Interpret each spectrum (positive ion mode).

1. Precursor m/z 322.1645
263.0086|6; 186.1126|100 C9H16NO3+; 142.0861|100 C7H12NO2+; 140.1074|12 C8H14NO+; 119.0491|60 C8H7O+; 102.0551|30 C4H8NO2+; 85.0650|9 C5H9O+; 74.0604|6 C3H8NO+; 56.0500|8 C3H6N+
Assignment: The ion is C17H24NO5+. Estimated probability 0.98. Elutes at 4.0 min.

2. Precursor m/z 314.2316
314.2320|49 C17H32NO4+ (precursor); 296.1277|6; 255.1589|13 C14H23O4+ (C3H9N lost); 255.1124|7; 153.1274|15 C10H17O+; 149.0597|30 C9H9O2+; 135.1168|5 C10H15+; 111.1169|4; 109.1010|5 C8H13+; 105.0334|5 C7H5O+; 85.0285|100 C4H5O2+; 81.0700|6 C6H9+; 69.0701|5 C5H9+; 60.0812|10 C3H10N+
Assignment: Lipid: CAR 10:1 (C17H31NO4, [M+H]+). Elutes at 4.1 min.

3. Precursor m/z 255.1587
250.9388|19; 237.1484|52 C14H21O3+ (H2O lost); 232.9281|28; 222.9440|6; 219.1382|12 C14H19O2+ (2 H2O lost); 204.9332|13; 191.1429|22 C13H19O+ (CH2O2 + H2O lost); 182.0896|5; 181.0859|100 C10H13O3+ (C4H10O lost); 177.1273|15 C12H17O+ (C2H6O3 lost); 176.9385|14; 173.1323|5 C13H17+ (CH6O4 lost); 159.1169|16 C12H15+ (C2H8O4 lost); 158.9276|7; 135.0804|34 C9H11O+; 107.0855|6 C8H11+; 101.0232|6 C4H5O3+; 84.9597|12
Assignment: Likely formula C14H22O4 ([M+H]+, ion C14H23O4+). Estimated probability 0.97. Elutes at 4.4 min.

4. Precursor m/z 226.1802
226.1802|100 C13H24NO2+ (precursor); 181.1585|12 C12H21O+ (CH3NO lost); 180.1747|81 C12H22N+ (CH2O2 lost); 163.1482|40 C12H19+ (CH5NO2 lost); 163.0022|12; 162.0073|37; 124.1120|12 C8H14N+; 121.1012|22 C9H13+; 107.0855|24 C8H11+; 97.1011|21 C7H13+; 95.0855|29 C7H11+; 93.0699|15 C7H9+; 90.9766|26; 84.9598|29; 83.0857|35 C6H11+; 81.0700|36 C6H9+; 69.0702|13 C5H9+; 67.0545|13 C5H7+
Assignment: The ion is C13H24NO2+. Estimated probability 1.00. Elutes at 4.3 min.

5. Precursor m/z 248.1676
232.1445|8; 231.1414|100 C12H23O2S+ (NH3 lost); 171.1380|22 C10H19O2+ (C2H7NS lost); 153.1275|88 C10H17O+ (C2H9NOS lost); 143.0890|5 C8H15S+; 135.1168|71 C10H15+; 119.0489|7; 111.1169|8 C8H15+; 111.0804|6 C7H11O+; 109.1014|7 C8H13+; 107.0854|13 C8H11+; 97.0648|19 C6H9O+; 95.0856|13 C7H11+; 93.0698|10 C7H9+; 83.0856|6 C6H11+; 81.0702|10 C6H9+; 69.0702|26 C5H9+; 61.0111|23 C2H5S+
Assignment: The ion is C12H26NO2S+. Estimated probability 0.98. Elutes at 4.1 min.

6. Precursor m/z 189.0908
189.0910|100 C12H13O2+ (precursor); 171.0808|1 C12H11O+ (H2O lost); 161.0960|1; 147.9898|1; 147.0805|21 C10H11O+ (C2H2O lost); 143.0856|6 C11H11+ (CH2O2 lost); 137.9867|1; 133.1010|1; 129.0693|4 C10H9+ (C2H4O2 lost); 128.0621|2 C10H8+•; 120.0878|1; 119.0855|15 C9H11+ (C3H2O2 lost); 117.0702|1; 105.0700|2 C8H9+ (C4H4O2 lost); 91.0543|1; 88.9525|3; 56.9653|1
Assignment: The ion is C12H13O2+. Estimated probability 1.00. Elutes at 4.6 min.

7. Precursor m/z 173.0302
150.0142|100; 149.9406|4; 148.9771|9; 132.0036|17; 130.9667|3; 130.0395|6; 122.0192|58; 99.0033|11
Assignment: Not annotated. Elutes at 4.3 min.

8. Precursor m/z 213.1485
167.1431|16 C11H19O+ (CH2O2 lost); 157.1227|5 C9H17O2+ (C3H4O lost); 139.1117|26 C9H15O+ (C3H6O2 lost); 121.1013|5 C9H13+ (C3H8O3 lost); 97.0649|6 C6H9O+; 95.0856|5 C7H11+; 93.0699|4; 88.0757|4; 71.0494|3; 69.0702|3; 57.0340|100 C3H5O+
Assignment: The ion is C12H21O3+. Estimated probability 0.98. Elutes at 4.3 min.

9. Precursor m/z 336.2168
336.2173|35 C19H30NO4+ (precursor); 277.1427|29 C16H21O4+ (C3H9N lost); 175.1116|13 C12H15O+; 147.1171|16 C11H15+; 137.0598|8 C8H9O2+; 105.0700|7 C8H9+; 91.0543|8 C7H7+; 85.0285|100 C4H5O2+; 60.0814|4
Assignment: Best ion formula, uncertain: C19H30NO4+. Estimated probability 0.83. Elutes at 4.1 min.

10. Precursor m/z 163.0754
163.0754|23 C10H11O2+ (precursor); 140.0299|3; 139.9821|11; 135.0805|7 C9H11O+ (CO lost); 116.9663|5; 107.0491|11 C7H7O+ (C3H4O lost); 106.0368|4; 105.0336|100 C7H5O+ (C3H6O lost)
Assignment: The ion is C10H11O2+. Estimated probability 1.00. Elutes at 4.4 min.
Possible structures for C10H10O2 [M+H]+ (probability): Allyl benzoate, C=CCOC(=O)c1ccccc1 (0.40); 1-phenylbutane-1,2-dione, CCC(=O)C(=O)c1ccccc1 (0.11); none of these (0.49)

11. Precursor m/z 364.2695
311.2206|32 C18H31O4+ (2 H2O + NH3 lost); 294.2146|11; 293.2106|100 C18H29O3+ (H9NO3 lost); 276.2027|4; 275.2005|63 C18H27O2+ (H11NO4 lost); 265.2148|4; 257.1897|12; 239.1783|4; 222.1285|4; 167.1077|4 C10H15O2+; 153.0908|6 C9H13O2+; 133.1014|4 C10H13+; 121.1016|5 C9H13+; 118.0867|5; 95.0855|11 C7H11+; 81.0701|12 C6H9+; 79.0547|4 C6H7+; 67.0546|4
Assignment: Likely formula C18H34O6 ([M+NH4]+, ion C18H38NO6+). Likely class: Fatty Acyls. Estimated probability 0.98. Elutes at 4.3 min.
Possible structures for C18H34O6 [M+NH4]+ (probability): Phloionic acid, O=C(O)CCCCCCCC(O)C(O)CCCCCCCC(=O)O (0.24); CCCCCC(O)C(O)C1OC1C(O)CCCCCCCC(=O)O (0.05); none of these (0.71)

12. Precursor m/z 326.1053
326.1055|100 C15H20NO5S+ (precursor); 308.0950|23 C15H18NO4S+ (H2O lost); 280.0992|9 C14H18NO3S+ (CH2O2 lost); 262.9297|2; 247.1204|8 C14H17NO3+•; 232.0972|9 C13H14NO3+ (C2H6O2S lost); 230.1126|2; 229.1098|43 C14H15NO2+•; 228.1031|4; 214.0860|9 C13H12NO2+; 203.1313|11 C13H17NO+•; 201.1149|8 C13H15NO+•; 200.0701|3 C12H10NO2+; 186.0535|2; 174.0919|9 C11H12NO+; 173.0834|2; 172.0753|5 C11H10NO+; 81.0701|2
Assignment: Likely formula C15H19NO5S ([M+H]+, ion C15H20NO5S+). Estimated probability 0.92. Elutes at 4.6 min.

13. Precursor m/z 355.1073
323.0806|9 C13H15N4O4S+ (CH4O lost); 306.0715|8; 305.0697|100 C13H13N4O3S+ (CH6O2 lost); 260.1219|7; 259.1188|95 C13H15N4O2+ (CH4O3S lost); 257.1035|14 C13H13N4O2+ (CH6O3S lost); 244.0951|19 C12H12N4O2+•; 243.0874|18 C12H11N4O2+; 242.0930|4; 229.0711|4 C11H9N4O2+; 225.0771|3; 200.0820|8 C11H10N3O+; 187.0736|4; 186.0667|6 C10H8N3O+; 168.0765|4; 167.0277|3; 161.0711|3; 156.0116|4 C6H6NO2S+
Assignment: Likely formula C14H18N4O5S ([M+H]+, ion C14H19N4O5S+). Estimated probability 0.97. Elutes at 4.1 min.

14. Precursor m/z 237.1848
237.1851|64 C15H25O2+ (precursor); 219.1746|36 C15H23O+ (H2O lost); 219.1497|16; 201.1636|11 C15H21+ (2 H2O lost); 181.0978|61; 177.1638|86 C13H21+ (C2H4O2 lost); 167.1066|16 C10H15O2+ (C5H10 lost); 153.0911|44 C9H13O2+ (C6H12 lost); 149.0962|38 C10H13O+ (C5H12O lost); 135.1167|12 C10H15+; 135.0805|63 C9H11O+; 121.1012|35 C9H13+; 109.1012|11 C8H13+; 107.0855|100 C8H11+; 105.0697|10 C8H9+; 95.0855|17 C7H11+; 93.0699|92 C7H9+; 81.0700|22 C6H9+
Assignment: The ion is C15H25O2+. Estimated probability 1.00. Elutes at 4.4 min.

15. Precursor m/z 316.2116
316.2118|40 C16H30NO5+ (precursor); 299.1387|9; 283.1074|7; 270.2055|7 C15H28NO3+ (CH2O2 lost); 257.0568|5; 255.1128|8; 242.1007|5; 241.0971|10; 232.9280|5; 204.0869|36 C8H14NO5+; 159.0803|10 C11H11O+; 158.0812|15 C7H12NO3+; 149.0597|10 C9H9O2+; 144.0655|100 C6H10NO3+; 131.0856|5 C10H11+; 116.0703|5 C5H10NO2+; 71.0859|4 C5H11+; 61.0402|8
Assignment: Likely formula C16H29NO5 ([M+H]+, ion C16H30NO5+). Likely class: Carboxylic acids and derivatives. Estimated probability 0.94. Elutes at 4.1 min.

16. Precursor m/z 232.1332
140.0786|4; 139.0754|100 C8H11O2+ (C6H7N lost); 111.0805|14 C7H11O+; 95.0855|17 C7H11+; 94.0652|18 C6H8N+; 93.0699|7 C7H9+; 67.0546|17 C5H7+
Assignment: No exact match. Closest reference: Methfuroxam, Cc1oc(C)c(C(=O)Nc2ccccc2)c1C ([M+H]+ 230.1176), shifted by +2.0157 (+H2). So [M+H]+ of C14H17NO2. Reads as two more hydrogens (a reduced form). The formula is firmer than the structure. Elutes at 4.2 min.

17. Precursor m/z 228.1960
193.1591|25 C13H21O+ (H2O + NH3 lost); 175.1483|50 C13H19+ (2 H2O + NH3 lost); 153.1274|20 C10H17O+ (C3H9NO lost); 135.1168|23 C10H15+ (C3H11NO2 lost); 133.1013|18 C10H13+ (C3H13NO2 lost); 119.0856|16 C9H11+; 109.1012|61 C8H13+; 107.0857|23 C8H11+; 97.1013|26 C7H13+; 97.0650|19 C6H9O+; 95.0855|100 C7H11+; 93.0698|20 C7H9+; 83.0857|60 C6H11+; 81.0701|40 C6H9+; 69.0702|83 C5H9+; 67.0546|29 C5H7+; 55.0548|21 C4H7+; 55.0184|24 C3H3O+
Assignment: The ion is C13H26NO2+. Likely class: Fatty Acyls. Estimated probability 1.00. Elutes at 4.7 min.

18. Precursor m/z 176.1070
176.1070|52 C11H14NO+ (precursor); 159.1003|5; 159.0805|3; 158.0965|100 C11H12N+ (H2O lost); 148.1121|3; 146.9612|3; 143.0728|4; 131.0856|8 C10H11+ (CH3NO lost); 128.9508|3; 125.0026|6; 118.0650|12 C8H8N+ (C3H6O lost); 106.0652|4
Assignment: The ion is C11H14NO+. Estimated probability 0.98. Elutes at 4.0 min.

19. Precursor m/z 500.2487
307.1902|13 C18H27O4+; 290.1842|8; 289.1794|74 C18H25O3+; 271.1686|14 C18H23O2+; 217.0857|6 C13H13O3+; 191.1069|38 C12H15O2+; 177.0909|8 C11H13O2+; 175.0758|13 C11H11O2+; 163.0759|13 C10H11O2+; 152.0788|4; 151.0755|100 C9H11O2+; 141.0182|16 C6H5O4+; 126.0221|13
Assignment: Likely formula C24H34O10 ([M+NH4]+, ion C24H38NO10+). Estimated probability 0.98. Elutes at 4.3 min.

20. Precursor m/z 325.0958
325.0964|87 C13H17N4O4S+ (precursor); 297.0653|26 C11H13N4O4S+ (C2H4 lost); 232.0376|3; 170.0925|27 C7H12N3O2+; 157.0149|4; 156.0115|100 C6H6NO2S+; 142.0613|37 C5H8N3O2+; 108.0444|36 C6H6NO+; 92.0496|18 C6H6N+; 69.0450|17 C3H5N2+; 64.9779|5
Assignment: Likely formula C13H16N4O4S ([M+H]+, ion C13H17N4O4S+). Likely class: Benzene and substituted derivatives. Estimated probability 0.98. Elutes at 4.1 min.
Possible structures for C13H16N4O4S [M+H]+ (probability): CCOc1nc(NS(=O)(=O)c2ccc(N)cc2)cc(OC)n1 (in silico) (0.09); CCOc1cc(NS(=O)(=O)c2ccc(N)cc2)nc(OC)n1 (in silico) (0.05); CCOc1cc(OC)nc(NS(=O)(=O)c2ccc(N)cc2)n1 (in silico) (0.03); none of these (0.83)

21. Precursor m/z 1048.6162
516.3007|7; 498.2885|17 C26H44NO6S+; 480.2783|34 C26H42NO5S+; 463.2692|15; 462.2680|100 C26H40NO4S+; 338.2570|3; 337.2527|40; 319.2416|18; 227.1440|11 C16H19O+; 213.1636|3; 209.1324|8; 208.0645|9 C7H14NO4S+; 199.1483|3; 159.1174|4 C12H15+; 126.0218|22 C2H8NO3S+
Assignment: The ion is C52H94N3O14S2+. Another ion of the same compound would help confirm this. Estimated probability 0.98. Elutes at 4.2 min.

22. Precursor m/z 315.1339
315.1334|100 C17H19N2O4+ (precursor); 297.1229|22 C17H17N2O3+ (H2O lost); 287.1386|38 C16H19N2O3+ (CO lost); 269.1279|33 C16H17N2O2+ (CH2O2 lost); 255.1585|8; 255.1130|35 C15H15N2O2+ (C2H4O2 lost); 250.9387|8; 243.1125|7 C14H15N2O2+ (C3H4O2 lost); 240.0902|4; 232.9286|8; 228.1213|4; 227.1181|55 C14H15N2O+ (C3H4O3 lost); 191.0817|4 C10H11N2O2+; 150.0914|4 C9H12NO+; 149.0599|55 C9H9O2+; 136.0759|4 C8H10NO+; 105.0334|11 C7H5O+; 85.0285|56 C4H5O2+
Assignment: Best ion formula, uncertain: C17H19N2O4+. Estimated probability 0.55. Elutes at 4.3 min.

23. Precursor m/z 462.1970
269.1383|22 C14H21O5+; 252.1318|5; 251.1277|70 C14H19O4+; 210.1203|5; 209.1173|100 C12H17O3+
Assignment: Likely formula C20H28O11 ([M+NH4]+, ion C20H32NO11+). Estimated probability 0.99. Elutes at 4.5 min.

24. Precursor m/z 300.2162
300.2163|39 C16H30NO4+ (precursor); 254.2114|11 C15H28NO2+ (CH2O2 lost); 188.0918|42 C8H14NO4+; 142.0863|26 C7H12NO2+; 128.0706|100 C6H10NO2+; 100.0757|9 C5H10NO+; 71.0858|4 C5H11+; 57.0704|4
Assignment: Likely formula C16H29NO4 ([M+H]+, ion C16H30NO4+). Likely class: Carboxylic acids and derivatives. Estimated probability 0.99. Elutes at 4.2 min.
Possible structures for C16H29NO4 [M+H]+ (probability): 4-(2-ethylhexoxy)-4-oxo-2-pyrrolidin-1-ylbutanoic acid, CCCCC(CC)COC(=O)CC(C(=O)O)N1CCCC1 (0.22); CCCCC(CC)COC(=O)CCN1CCCC1C(=O)O (in silico) (0.08); none of these (0.70)

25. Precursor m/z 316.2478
316.2479|45 C17H34NO4+ (precursor); 257.1746|8 C14H25O4+ (C3H9N lost); 155.1428|4 C10H19O+; 144.1021|3 C7H14NO2+; 85.0285|100 C4H5O2+; 60.0812|11 C3H10N+
Assignment: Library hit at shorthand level: CAR 10:0 | C17H33NO4 | [M+H]+. Belongs to acylcarnitine. Elutes at 4.7 min.

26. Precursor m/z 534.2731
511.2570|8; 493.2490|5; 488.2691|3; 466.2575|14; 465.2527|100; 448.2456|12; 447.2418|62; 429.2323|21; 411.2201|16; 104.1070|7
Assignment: No annotation. Elutes at 4.5 min.

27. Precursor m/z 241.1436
223.1331|100 C13H19O3+ (H2O lost); 205.1225|32 C13H17O2+ (2 H2O lost); 199.9966|7; 195.1381|58 C12H19O2+ (CH2O2 lost); 195.1224|10; 194.9441|8; 181.0855|11 C10H13O3+ (C3H8O lost); 177.1273|32 C12H17O+ (CH2O2 + H2O lost); 167.0709|63 C9H11O3+ (C4H10O lost); 163.1117|56 C11H15O+ (C2H6O3 lost); 145.1012|24 C11H13+ (C2H8O4 lost); 125.0599|88 C7H9O2+; 121.1014|22 C9H13+; 121.0647|40 C8H9O+; 107.0852|7 C8H11+; 97.0648|9 C6H9O+; 93.0701|11 C7H9+; 81.0703|10 C6H9+
Assignment: Likely formula C13H20O4 ([M+H]+, ion C13H21O4+). Estimated probability 0.93. Elutes at 4.1 min.

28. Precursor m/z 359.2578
359.2594|11 C23H35O3+ (precursor); 341.2480|100 C23H33O2+ (H2O lost); 323.2377|14 C23H31O+ (2 H2O lost); 281.2249|9; 224.9394|9; 206.9296|10; 175.1488|8 C13H19+; 173.1325|16 C13H17+; 161.1324|34 C12H17+; 159.1169|56 C12H15+; 157.1258|8; 147.1171|12 C11H15+; 133.1013|10 C10H13+; 121.1012|10 C9H13+; 119.0855|14 C9H11+; 109.1013|9 C8H13+; 105.0701|10 C8H9+; 81.0701|16 C6H9+
Assignment: The ion is C23H35O3+. Likely class: Steroids and steroid derivatives. Estimated probability 1.00. Elutes at 4.3 min.

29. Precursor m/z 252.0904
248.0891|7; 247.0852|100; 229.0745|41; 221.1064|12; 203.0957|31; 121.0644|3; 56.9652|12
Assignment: Not annotated. Elutes at 4.0 min.
